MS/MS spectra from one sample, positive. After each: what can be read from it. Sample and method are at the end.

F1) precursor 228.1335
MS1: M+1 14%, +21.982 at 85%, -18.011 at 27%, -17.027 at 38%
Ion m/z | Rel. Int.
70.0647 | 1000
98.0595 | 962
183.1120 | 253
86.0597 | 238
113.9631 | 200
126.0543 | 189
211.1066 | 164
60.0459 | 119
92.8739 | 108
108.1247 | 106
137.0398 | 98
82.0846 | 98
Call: Best ion formula, uncertain: C10H18N3O3+. Confidence 0.87. It comes off at 4.0 min. CE 35.
Possible structures for C10H17N3O3 [M+H]+ (probability): NC(=O)CCCNC(=O)C1CCCN1C=O (in silico), p=11% | something else, p=89%
Peak assignments: 211.1066 = C10H15N2O3+ loss of NH3 | 183.1120 = C9H15N2O2+ loss of CH3NO | 126.0543 = C6H8NO2+ | 98.0595 = C5H8NO+ | 86.0597 = C4H8NO+ | 70.0647 = C4H8N+

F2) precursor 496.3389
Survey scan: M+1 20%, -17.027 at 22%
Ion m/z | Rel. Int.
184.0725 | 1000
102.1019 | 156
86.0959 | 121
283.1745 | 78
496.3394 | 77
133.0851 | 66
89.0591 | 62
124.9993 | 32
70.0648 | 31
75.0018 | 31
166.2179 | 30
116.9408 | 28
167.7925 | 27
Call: Composition C24H51NO7P+; not identified further. Confidence 1.00. It comes off at 4.0 min. CE 35.
Peak assignments: 496.3394 = C24H51NO7P+ precursor | 184.0725 = C5H15NO4P+ | 86.0959 = C5H12N+

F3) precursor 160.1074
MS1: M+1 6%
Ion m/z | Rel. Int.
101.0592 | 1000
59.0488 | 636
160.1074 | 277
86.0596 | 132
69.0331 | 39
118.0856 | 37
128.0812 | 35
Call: Likely formula C6H13N3O2 ([M+H]+, ion C6H14N3O2+). Confidence 1.00. It comes off at 4.0 min. CE 35.
Possible structures for C6H13N3O2 [M+H]+ (probability): Guanidinobutyric acid methyl ester, COC(=O)CCCNC(=N)N, p=49% | something else, p=51%
Peak assignments: 160.1074 = C6H14N3O2+ precursor | 101.0592 = C5H9O2+ loss of CH5N3 | 86.0596 = C4H8NO+ loss of C2H6N2O | 59.0488 = C3H7O+

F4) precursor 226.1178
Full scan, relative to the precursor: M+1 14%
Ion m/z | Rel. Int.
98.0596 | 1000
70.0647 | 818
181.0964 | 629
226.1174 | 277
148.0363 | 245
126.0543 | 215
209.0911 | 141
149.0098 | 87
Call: Composition C10H16N3O3+; not identified further. Confidence 0.99. It comes off at 4.0 min. CE 35.
Peak assignments: 226.1174 = C10H16N3O3+ precursor | 209.0911 = C10H13N2O3+ loss of NH3 | 181.0964 = C9H13N2O2+ loss of CH3NO | 126.0543 = C6H8NO2+ | 98.0596 = C5H8NO+ | 70.0647 = C4H8N+

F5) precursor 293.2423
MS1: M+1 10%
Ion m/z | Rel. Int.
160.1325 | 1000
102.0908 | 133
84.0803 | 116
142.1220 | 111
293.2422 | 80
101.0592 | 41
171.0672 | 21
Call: Composition C14H33N2O4+; not identified further. Class: Organonitrogen compounds. Confidence 1.00. It comes off at 4.0 min. CE 35.
Peak assignments: 293.2422 = C14H33N2O4+ precursor | 160.1325 = C8H18NO2+ | 142.1220 = C8H16NO+ | 102.0908 = C5H12NO+ | 101.0592 = C5H9O2+ | 84.0803 = C5H10N+

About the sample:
Acquired on: Obitrap ID-X Tribrid
Run type: pooled QC
Method: HILIC, positive ESI, metabolomics
Sample: material: Bone
Dataset: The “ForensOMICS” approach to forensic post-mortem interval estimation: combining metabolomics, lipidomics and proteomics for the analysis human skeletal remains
